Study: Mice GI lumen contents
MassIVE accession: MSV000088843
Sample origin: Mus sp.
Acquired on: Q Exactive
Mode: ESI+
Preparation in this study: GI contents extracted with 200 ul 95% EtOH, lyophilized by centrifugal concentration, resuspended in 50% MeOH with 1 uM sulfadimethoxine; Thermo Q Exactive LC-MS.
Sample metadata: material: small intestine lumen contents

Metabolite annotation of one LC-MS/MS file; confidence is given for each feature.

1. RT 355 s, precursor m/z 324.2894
57.0703:5 "C4H9+"
62.0604:100 "C2H8NO+"
72.8985:5
80.9478:9
83.0856:6 "C6H11+"
90.9764:5
95.0855:12 "C7H11+"
270.0443:6
291.7292:5
307.2624:8 "C20H35O2+ (NH3 lost)"
315.0399:5
324.2888:12 "C20H38NO2+ precursor"
Annotation: Level 3: NAE 18:2 | C20H37NO2 | [M+H]+.

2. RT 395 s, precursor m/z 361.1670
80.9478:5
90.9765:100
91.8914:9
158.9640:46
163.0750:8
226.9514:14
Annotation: Not annotated.

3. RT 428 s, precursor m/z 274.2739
70.0653:4 "C4H8N+"
88.0756:10 "C4H10NO+ (C12H26O lost)"
106.0863:5 "C4H12NO2+ (C12H24 lost)"
109.9065:4
212.2186:5
231.9524:4
266.0317:5
274.2737:100 "C16H36NO2+ precursor"
Annotation: Composition C16H36NO2+; not identified further.
Possible structures (probability): Palmitic acid, CCCCCCCCCCCCCCCC(=O)O as [M+NH4]+ (30%); Lauryldiethanolamine, CCCCCCCCCCCCN(CCO)CCO as [M+H]+ (30%); other (40%)

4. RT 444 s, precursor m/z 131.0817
59.0607:11 "C2H7N2+ (C3H4O2 lost)"
60.0448:34 "C2H6NO+ (C3H5NO lost)"
62.9293:17
72.0810:35 "C4H10N+ (CHNO2 lost)"
78.9990:12
85.0760:100 "C4H9N2+ (CH2O2 lost)"
86.0964:13
87.0916:10 "C4H11N2+ (CO2 lost)"
88.0042:71
88.0757:12 "C4H10NO+ (HNCO lost)"
89.0019:23
97.0095:19
115.9642:17
121.9661:20
Annotation: Likely formula C5H10N2O2 ([M+H]+, ion C5H11N2O2+).
